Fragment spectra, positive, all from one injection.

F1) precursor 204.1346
strong (>30%): 204.1343 [C8H18N3O3+ precursor] 158.1288 [C7H16N3O+ (loss of CH2O2)]
medium (5-30%): 86.0965 [C5H12N+] 134.0811 [C5H12NO3+ (loss of C3H6N2)] 60.0448 [C2H6NO+] 84.0808 [C5H10N+] 118.0862 [C5H12NO2+ (loss of C3H6N2O)] 159.1126 [C7H15N2O2+ (loss of CH3NO)] 138.0549 126.0549 [C6H8NO2+ (loss of C2H10N2O)]
Interpretation: Ion C8H18N3O3+, likely [M+H]+ of C8H17N3O3; structure open. Eluted at 0.4 min.
Structure candidates for C8H17N3O3 [M+H]+, most likely first: CN=C(NC)NCCCC(O)C(=O)O (in silico) 0.20 | other 0.80

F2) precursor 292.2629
strong (>30%): 292.2630 [C19H34NO+ precursor] 91.0542 [C7H7+]
medium (5-30%): 200.2008 [C12H26NO+ (loss of C7H8)] 58.0656 [C3H8N+]
weak (<5%): 201.2041 92.0575 166.0863 151.1116
Interpretation: Ion C19H34NO+, likely [M]+ of C19H34NO; structure open. Likely class: Benzene and substituted derivatives. Eluted at 3.3 min.
Structure candidates for C19H34NO [M]+, most likely first: C[N+](C)(CCCCCCCCCCO)Cc1ccccc1 (in silico) 0.22 | other 0.78

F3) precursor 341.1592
strong (>30%): 217.0711 [C9H13O6+] 189.0908 [C12H13O2+]
medium (5-30%): 161.0963 [C11H13O+] 147.0803 [C10H11O+] 323.1494 [C17H23O6+ (loss of H2O)] 126.0913 207.1018 [C12H15O3+] 305.1385 [C17H21O5+ (loss of 2 H2O)] 287.1270 [C17H19O4+ (loss of 3 H2O)] 279.1211 [C15H19O5+ (loss of C2H6O2)]
Interpretation: Tentative composition C17H25O7+. This ion alone may not settle the call. Eluted at 3.0 min.

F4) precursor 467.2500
strong (>30%): 86.0964 [C5H12N+] 120.0808 [C8H10N+]
medium (5-30%): 231.1128 [C13H15N2O2+] 219.1337 [C9H19N2O4+] 221.1274 [C12H17N2O2+] 209.0800 [C11H13O4+] 126.0217 176.1073 [C11H14NO+] 70.0656 [C4H8N+] 87.0550 [C3H7N2O+]
Interpretation: Ion C22H35N4O7+, likely [M+H]+ of C22H34N4O7; structure open. Likely class: Polypeptides. Eluted at 2.2 min.
Structure candidates for C22H34N4O7 [M+H]+, most likely first: CCC(C)C(NC(=O)C(NC(=O)C(N)Cc1ccccc1)C(C)O)C(=O)NC(CO)C(=O)O (in silico) 0.15 | other 0.85

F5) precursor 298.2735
strong (>30%): 280.2630 [C18H34NO+ (loss of H2O)]
medium (5-30%): 281.2669 133.0647 95.0855 [C7H11+] 81.0700 [C6H9+] 56.0500 [C3H6N+] 67.0546 [C5H7+] 69.0702 [C5H9+] 109.1011 [C8H13+] 250.2533 [C17H32N+ (loss of CH4O2)]
Interpretation: Composition C18H36NO2+; not identified further. Eluted at 4.7 min.

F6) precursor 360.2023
strong (>30%): 102.0914 [C5H12NO+] 360.2011 [C17H30NO7+ precursor]
medium (5-30%): 123.1170 [C9H15+] 232.9296
weak (<5%): 72.0812 [C4H10N+] 62.0606 231.9630
Interpretation: Ion C17H30NO7+, likely [M+H]+ of C17H29NO7; structure open. Eluted at 1.2 min.
Structure candidates for C17H29NO7 [M+H]+, most likely first: CC1(C)CC(OC(=O)CC(CC(=O)O)C(=O)O)CC(C)(C)N1CCO (in silico) 0.13 | other 0.87

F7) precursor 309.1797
strong (>30%): 126.0913 [C7H12NO+] 166.0862 [C9H12NO2+] 291.1694 [C16H23N2O3+ (loss of H2O)] 83.0857 [C6H11+]
medium (5-30%): 55.0547 [C4H7+] 184.0968 [C9H14NO3+] 292.1719 127.0947 167.0898 138.0913 [C8H12NO+]
Interpretation: C16H25N2O4+ fits the precursor and fragments; [M+H]+ of C16H24N2O4. Structure not assigned. Eluted at 2.8 min.

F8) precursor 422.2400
strong (>30%): 225.1485 [C13H21O3+] 207.1380 [C13H19O2+]
medium (5-30%): 243.1587 [C13H23O4+] 161.1326 [C12H17+] 253.1431 226.1518 81.0701 [C6H9+] 189.1273 [C13H17O+] 179.1431 [C12H19O+] 171.1167 [C13H15+]
Interpretation: Ion C19H36NO9+, likely [M+NH4]+ of C19H32O9; structure open. Eluted at 3.1 min.

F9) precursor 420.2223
strong (>30%): 240.1594 [C13H22NO3+] 258.1693 [C13H24NO4+] 420.2216 [C19H34NO9+ precursor] 222.1494 [C13H20NO2+]
medium (5-30%): 86.0966 [C5H12N+] 286.1645 [C14H24NO5+] 304.1743 [C14H26NO6+] 241.1634 402.2112 [C19H32NO8+ (loss of H2O)] 156.1381 [C9H18NO+]
Interpretation: Level 4: C19H33NO9 | [M+H]+. Eluted at 2.1 min.

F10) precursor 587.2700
strong (>30%): 187.1077 [C8H15N2O3+] 70.0654 [C4H8N+]
medium (5-30%): 312.1189 [C13H18N3O6+] 330.1296 [C13H20N3O7+] 259.0928 241.0821
weak (<5%): 102.0549 [C4H8NO2+] 284.1243 [C12H18N3O5+] 401.1667 [C16H25N4O8+] 231.0969 [C9H15N2O5+]
Interpretation: Ion C24H39N6O11+, likely [M+H]+ of C24H38N6O11; structure open. Likely class: Polypeptides. Eluted at 0.5 min.
Structure candidates for C24H38N6O11 [M+H]+, most likely first: CC(NC(=O)C1CCCN1C(=O)C(C)NC(=O)C(C)NC(=O)C(CCC(=O)O)NC(=O)C(N)CCC(=O)O)C(=O)O (in silico) 0.20 | other 0.80

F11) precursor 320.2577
strong (>30%): 320.2580 [C20H34NO2+ precursor] 91.0542 [C7H7+]
medium (5-30%): 228.1959 [C13H26NO2+ (loss of C7H8)] 58.0656 [C3H8N+]
weak (<5%): 229.1987 92.0574 301.1537
Interpretation: Ion C20H34NO2+, likely [M]+ of C20H34NO2; structure open. Eluted at 3.5 min.
Structure candidates for C20H34NO2 [M]+, most likely first: C[N+](C)(CCCCCCCCCCC(=O)O)Cc1ccccc1 (in silico) 0.21 | other 0.79

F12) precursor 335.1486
strong (>30%): 123.0440 [C7H7O2+] 175.0753 [C11H11O2+] 299.1270 [C18H19O4+ (loss of 2 H2O)] 149.0598 [C9H9O2+]
medium (5-30%): 163.0754 [C10H11O2+] 137.0598 [C8H9O2+] 193.0860 [C11H13O3+] 176.0789 300.1306 124.0472
Interpretation: Ion C18H23O6+, likely [M+H]+ of C18H22O6; structure open. Eluted at 2.0 min.

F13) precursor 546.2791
strong (>30%): 86.0965 [C5H12N+]
medium (5-30%): 300.1540 [C13H22N3O5+] 72.0810 [C4H10N+] 187.0715 [C7H11N2O4+] 148.0604 [C5H10NO4+] 247.1287 [C10H19N2O5+] 159.0762 [C6H11N2O3+] 213.1589 [C11H21N2O2+] 184.0732
weak (<5%): 185.1647 [C10H21N2O+]
Interpretation: Ion C23H40N5O10+, likely [M+H]+ of C23H39N5O10; structure open. Likely class: Carboxylic acids and derivatives. Eluted at 1.6 min.
Structure candidates for C23H39N5O10 [M+H]+, most likely first: CCC(C)C(NC(=O)C(CCC(=O)O)NC(=O)CN)C(=O)NC(C(=O)NC(CCC(=O)O)C(=O)O)C(C)C (in silico) 0.13 | other 0.87

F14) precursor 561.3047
strong (>30%): 86.0965 [C5H12N+] 219.1128 [C12H15N2O2+] 120.0807 [C8H10N+] 191.1177 [C11H15N2O+] 228.1340 [C10H18N3O3+] 116.0702 [C5H10NO2+]
medium (5-30%): 230.1133 [C9H16N3O4+] 196.0603 [C9H10NO4+] 195.0764 [C9H11N2O3+] 70.0654 [C4H8N+]
Interpretation: Ion C27H41N6O7+, likely [M+H]+ of C27H40N6O7; structure open. Likely class: Polypeptides. Eluted at 2.5 min.

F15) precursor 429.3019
strong (>30%): 429.3041 [C27H41O4+ precursor] 411.2893 [C27H39O3+ (loss of H2O)]
medium (5-30%): 95.0857 [C7H11+] 393.2795 [C27H37O2+ (loss of 2 H2O)] 412.2928 159.1168 [C12H15+] 145.1010 [C11H13+] 253.1955 [C19H25+] 147.1168 [C11H15+] 375.2805
Interpretation: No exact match. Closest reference: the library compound, CC(CCCC(C)C1CCC2C3C(O)CC4CC(O)C(O)CC4(C)C3CC(O)C12C)C(=O)O ([M+H-2H2O]+ 431.3156), shifted by -2.0157 (-H2). Ion formula C27H41O4+. Treat the relationship as a lead only. Eluted at 3.7 min.

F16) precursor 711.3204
strong (>30%): 221.1286 [C12H17N2O2+] 120.0809 [C8H10N+] 249.1231 [C13H17N2O3+]
medium (5-30%): 86.0964 [C5H12N+] 493.1940 201.1233 [C9H17N2O3+] 222.1314 245.0759 [C9H13N2O6+] 378.1671 [C18H24N3O6+]
weak (<5%): 101.0711 [C4H9N2O+]
Interpretation: Ion C31H47N6O13+, likely [M+H]+ of C31H46N6O13; structure open. Likely class: Carboxylic acids and derivatives. Eluted at 2.1 min.

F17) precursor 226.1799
strong (>30%): 226.1800 [C13H24NO2+ precursor] 180.1745 [C12H22N+ (loss of CH2O2)] 162.0074 90.9767
medium (5-30%): 95.0856 [C7H11+] 84.9599 163.1483 [C12H19+ (loss of CH5NO2)] 81.0702 [C6H9+] 83.0856 [C6H11+] 121.1008 [C9H13+]
Interpretation: Composition C13H24NO2+; not identified further. Eluted at 3.7 min.

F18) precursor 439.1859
strong (>30%): 201.0543 [C12H9O3+] 323.0909 [C19H15O5+] 439.1862 [C24H27N2O6+ precursor] 72.0811 [C4H10N+] 256.0602 [C14H10NO4+] 422.1601 [C24H24NO6+ (loss of NH3)]
medium (5-30%): 298.1069 [C17H16NO4+] 423.1632 324.0944 291.0642 [C18H11O4+]
Interpretation: Tentative composition C24H27N2O6+. Eluted at 2.5 min.

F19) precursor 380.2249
strong (>30%): 151.0752 [C9H11O2+] 75.0265 [C3H7S+] 230.1573 [C12H24NOS+] 191.1066 [C12H15O2+] 92.0528 [C3H10NS+]
medium (5-30%): 271.1685 [C18H23O2+] 194.1542 [C12H20NO+] 139.1119 [C9H15O+] 81.0701 [C6H9+] 69.0701 [C5H9+]
Interpretation: Ion C21H34NO3S+, likely [M+H]+ of C21H33NO3S; structure open. Likely class: Benzopyrans. Eluted at 4.7 min.
Structure candidates for C21H33NO3S [M+H]+, most likely first: CSCCNC(=O)C(C)CCCC1(C)CCc2cc(O)c(C)c(C)c2O1 (in silico) 0.21 | other 0.79

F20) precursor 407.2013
strong (>30%): 407.2000 [C16H28N6NaO5+ precursor]
medium (5-30%): 194.0898 [C7H13N3NaO2+] 390.1746 [C16H25N5NaO5+ (loss of NH3)] 86.0963 [C5H12N+] 140.0680 [C5H11NNaO2+] 72.0810 [C4H10N+] 208.1062 [C8H15N3NaO2+]
weak (<5%): 337.9469 70.0654 [C4H8N+] 157.9597
Interpretation: Ion C16H28N6NaO5+, likely [M+Na]+ of C16H28N6O5; structure open. Eluted at 0.5 min.

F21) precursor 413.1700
strong (>30%): 206.0812 [C11H12NO3+] 283.1107 [C13H19N2O3S+] 86.0965 [C5H12N+] 107.0488 [C7H7O+] 149.0744 [C5H13N2OS+] 395.1648 [C19H27N2O5S+ (loss of H2O)] 288.2325 136.0759 [C8H10NO+]
medium (5-30%): 110.0713 91.0543 [C7H7+]
Interpretation: Ion C19H29N2O6S+, likely [M+H]+ of C19H28N2O6S; structure open. Eluted at 2.8 min.
Structure candidates for C19H28N2O6S [M+H]+, most likely first: CC(C)(CO)C(O)C(=O)NCCC(=O)NCCSC(=O)Cc1ccc(O)cc1 (in silico) 0.17 | other 0.83

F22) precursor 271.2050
strong (>30%): 271.2051 [C19H27O+ precursor] 253.1949 [C19H25+ (loss of H2O)]
medium (5-30%): 159.1169 [C12H15+] 81.0701 [C6H9+] 145.1010 [C11H13+] 107.0856 [C8H11+] 227.1795 [C17H23+ (loss of C2H4O)] 161.1330 [C12H17+] 189.1272 [C13H17O+ (loss of C6H10)] 254.1984
Interpretation: Composition C19H27O+; not identified further. Likely class: Steroids and steroid derivatives. Eluted at 2.4 min.

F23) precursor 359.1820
strong (>30%): 359.1830 [C19H28NaO5+ precursor]
medium (5-30%): 341.1722 [C19H26NaO4+ (loss of H2O)]
weak (<5%): 342.1762 81.0701 [C6H9+] 107.0857 [C8H11+] 121.1015 [C9H13+] 162.1360 161.1321 [C12H17+] 95.0856 [C7H11+] 147.1168 [C11H15+]
Interpretation: Ion C19H28NaO5+, likely [M+Na]+ of C19H28O5; structure open. Eluted at 4.3 min.

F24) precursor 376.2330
strong (>30%): 225.1489 [C13H21O3+] 207.1377 341.1967 [C18H29O6+ (loss of H2O + NH3)] 95.0856 [C7H11+]
medium (5-30%): 149.0961 [C10H13O+] 81.0700 [C6H9+] 161.1329 [C12H17+] 147.1166 [C11H15+] 107.0857 [C8H11+] 93.0702 [C7H9+]
Interpretation: Ion C18H34NO7+, likely [M+NH4]+ of C18H30O7; structure open. Eluted at 3.4 min.

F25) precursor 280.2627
strong (>30%): 280.2626 [C18H34NO+ precursor] 81.0700 [C6H9+] 95.0855 [C7H11+] 80.9482 67.0546 [C5H7+] 82.9450 109.1012 [C8H13+] 149.0233
medium (5-30%): 235.1330 69.0702 [C5H9+]
Interpretation: Composition C18H34NO+; not identified further. Eluted at 4.7 min.

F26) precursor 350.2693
strong (>30%): 350.2690 [C21H36NO3+ precursor] 91.0542 [C7H7+]
medium (5-30%): 258.2063 [C14H28NO3+ (loss of C7H8)] 58.0656 [C3H8N+] 142.0862 [C7H12NO2+] 242.2112 [C14H28NO2+] 315.1945 219.1163
weak (<5%): 90.9766 81.0700 [C6H9+]
Interpretation: Composition C21H36NO3+; not identified further. Eluted at 2.8 min.

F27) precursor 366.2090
strong (>30%): 75.0266 [C3H7S+] 177.0909 [C11H13O2+] 92.0528 [C3H10NS+] 137.0597 [C8H9O2+]
medium (5-30%): 230.1581 [C12H24NOS+] 366.2119 [C20H32NO3S+ precursor] 257.1535 [C17H21O2+] 163.0760 [C10H11O2+] 318.2056 [C19H28NO3+ (loss of CH4S)] 189.0909 [C12H13O2+]
Interpretation: Ion C20H32NO3S+, likely [M+H]+ of C20H31NO3S; structure open. Eluted at 4.4 min.
Structure candidates for C20H31NO3S [M+H]+, most likely first: CSCCNC(=O)C(C)CCCC1(C)CCc2cc(O)cc(C)c2O1 (in silico) 0.16 | other 0.84

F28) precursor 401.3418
strong (>30%): 383.3313 [C27H43O+ (loss of H2O)] 81.0699 [C6H9+] 365.3199 [C27H41+ (loss of 2 H2O)] 109.1011 [C8H13+] 401.3398 [C27H45O2+ precursor] 255.2097 [C19H27+] 95.0856 [C7H11+] 147.1166 [C11H15+] 107.0854 [C8H11+] 127.1117 [C8H15O+]
Interpretation: Composition C27H45O2+; not identified further. Likely class: Steroids and steroid derivatives. Eluted at 4.7 min.
Structure candidates for C27H44O2 [M+H]+, most likely first: CC(C)C(=O)C=CC(C)C1CCC2C3CCC4CC(O)CCC4(C)C3CCC12C (in silico) 0.06 | 25-epoxycholesterol, CC(CCC1OC1(C)C)C1CCC2C3CC=C4CC(O)CCC4(C)C3CCC12C 0.04 | CC(C)C(=O)CCC(C)C1CCC2C3CC=C4CCCC(O)C4(C)C3CCC12C 0.03 | other 0.87

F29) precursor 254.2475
strong (>30%): 254.2476 [C16H32NO+ precursor]
medium (5-30%): 224.2373 [C15H30N+ (loss of CH2O)] 195.1378 56.0499 [C3H6N+] 236.2374 [C16H30N+ (loss of H2O)] 95.0856 [C7H11+] 81.0701 [C6H9+] 69.0703 [C5H9+] 57.0705 [C4H9+] 83.0857 [C6H11+]
Interpretation: Composition C16H32NO+; not identified further. Eluted at 4.6 min.

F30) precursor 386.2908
strong (>30%): 386.2899 [C21H40NO5+ precursor] 95.0855 [C7H11+] 109.1012 [C8H13+]
medium (5-30%): 183.1742 [C12H23O+] 81.0699 [C6H9+] 60.0812 [C3H10N+] 165.1636 [C12H21+] 85.0287 [C4H5O2+] 83.0857 [C6H11+] 123.1165 [C9H15+]
Interpretation: Composition C21H40NO5+; not identified further. Eluted at 4.4 min.

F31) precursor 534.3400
strong (>30%): 365.3195 383.3315 [C27H43O+] 366.3243
medium (5-30%): 109.1013 [C8H13+] 384.3342 382.3210 401.3421 [C27H45O2+] 121.1010 [C9H13+] 400.3300 95.0853 [C7H11+]
Interpretation: Composition C28H49NNaO7+; not identified further. This ion alone may not settle the call. Eluted at 4.3 min.

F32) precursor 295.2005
strong (>30%): 206.1177 [C12H16NO2+ (loss of C4H11NO)] 278.1746 [C16H24NO3+ (loss of NH3)] 295.2010 [C16H27N2O3+ precursor]
medium (5-30%): 86.0965 [C5H12N+] 107.0492 [C7H7O+] 207.1209 84.0808 [C5H10N+] 279.1788 72.0811 [C4H10N+] 252.0441
Interpretation: Composition C16H27N2O3+; not identified further. Eluted at 1.5 min.

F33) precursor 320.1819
strong (>30%): 173.1284 [C8H17N2O2+] 86.0965 [C5H12N+] 201.1235 [C9H17N2O3+]
medium (5-30%): 72.0810 [C4H10N+] 120.0652 [C4H10NO3+] 87.0996 84.0444 [C4H6NO+] 60.0560 70.0655 [C4H8N+] 130.0863 [C6H12NO2+]
Interpretation: Ion C13H26N3O6+, likely [M+H]+ of C13H25N3O6; structure open. Eluted at 0.5 min.
Structure candidates for C13H25N3O6 [M+H]+, most likely first: Ser-Leu-Thr, CC(C)CC(NC(=O)C(N)CO)C(=O)NC(C(=O)O)C(C)O 0.30 | Ser-Ile-Thr, CCC(C)C(NC(=O)C(N)CO)C(=O)NC(C(=O)O)C(C)O 0.12 | other 0.58

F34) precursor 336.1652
strong (>30%): 167.0703 [C9H11O3+] 139.0753 [C8H11O2+] 199.0964 [C10H15O4+] 181.0858 [C10H13O3+] 185.0808 [C9H13O4+] 135.0801 [C9H11O+]
medium (5-30%): 86.0966 153.0913 [C9H13O2+] 301.1273 [C14H21O7+ (loss of H2O + NH3)] 214.1075 [C10H16NO4+]
Interpretation: Composition C14H26NO8+; not identified further. Eluted at 2.4 min.

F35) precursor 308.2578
strong (>30%): 308.2576 [C19H34NO2+ precursor] 91.0543 [C7H7+]
medium (5-30%): 216.1953 [C12H26NO2+ (loss of C7H8)] 58.0657 [C3H8N+] 200.2007 [C12H26NO+]
weak (<5%): 198.1851 [C12H24NO+] 95.0854 [C7H11+] 86.0965 [C5H12N+] 81.0700 [C6H9+] 253.1954
Interpretation: Composition C19H34NO2+; not identified further. Eluted at 2.4 min.
Structure candidates for C19H34NO2 [M]+, most likely first: C[N+](C)(CCCCCCCCC(O)CO)Cc1ccccc1 (in silico) 0.15 | C[N+](C)(Cc1ccccc1)CC(O)CCCCCCCCO (in silico) 0.03 | other 0.82

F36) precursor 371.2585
strong (>30%): 353.2472 [C24H33O2+ (loss of H2O)] 371.2582 [C24H35O3+ precursor]
medium (5-30%): 159.1172 [C12H15+] 95.0856 [C7H11+] 354.2513 335.2364 [C24H31O+ (loss of 2 H2O)] 145.1013 [C11H13+] 211.1482 [C16H19+] 81.0701 [C6H9+] 225.1639 [C17H21+]
Interpretation: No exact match. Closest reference: cholic acid, CC(CCC(=O)O)C1CCC2C3C(O)CC4CC(O)CCC4(C)C3CC(O)C12C ([M+H-2H2O]+ 373.2737), shifted by -2.0157 (-H2). Ion formula C24H35O3+. The scaffold is a hypothesis. Eluted at 4.2 min.

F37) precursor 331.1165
strong (>30%): 149.0597 [C9H9O2+]
medium (5-30%): 123.0438 [C7H7O2+] 313.1071 [C18H17O5+ (loss of H2O)] 165.0540 [C9H9O3+] 295.0956 [C18H15O4+ (loss of 2 H2O)] 150.0632 161.0598 [C10H9O2+]
weak (<5%): 86.0969 148.0037 95.0858
Interpretation: Ion C18H19O6+, likely [M+H]+ of C18H18O6; structure open. Likely class: Furanoid lignans. Eluted at 2.5 min.
Structure candidates for C18H18O6 [M+H]+, most likely first: 3,4-bis[(3,4-dihydroxyphenyl)methyl]oxolan-2-one, O=C1OCC(Cc2ccc(O)c(O)c2)C1Cc1ccc(O)c(O)c1 0.13 | O=C1OCC(Cc2cc(O)cc(O)c2)C1Cc1cc(O)cc(O)c1 (in silico) 0.06 | other 0.81

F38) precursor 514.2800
strong (>30%): 126.0219 [C2H8NO3S+] 478.2628 [C26H40NO5S+ (loss of 2 H2O)] 335.2379 [C24H31O+] 353.2471 [C24H33O2+] 86.0966 [C5H12N+]
medium (5-30%): 208.0642 [C7H14NO4S+] 479.2655 133.1013 [C10H13+] 460.2543 [C26H38NO4S+ (loss of 3 H2O)] 229.1590 [C16H21O+]
Interpretation: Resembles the [M+H]+ spectrum of a known compound (CC(CCC(=O)NCCS(=O)(=O)O)C1CCC2C3C=CC4CC(=O)CCC4(C)C3CC(O)C12C, m/z 496.2727); the precursor differs by +H2O. Ion formula C26H44NO7S+. Suggests water added: a hydrated form, or a less dehydrated ion of the same compound. The formula is firmer than the structure. Eluted at 2.9 min.

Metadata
Species: Mus musculus
Mass spectrometer: Q Exactive
Preparation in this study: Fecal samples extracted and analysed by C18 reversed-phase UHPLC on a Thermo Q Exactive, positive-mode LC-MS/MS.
Run details: time: before sleep disruption; strain: C57BL/6N; latitude and longitude as deposited: 42.06 N, 87.67 W; medium: high-fat diet; method: C18 RP UHPLC, Q Exactive, positive mode; treatment: control (no sleep disruption); material: feces
Study: ONR MouseStudy
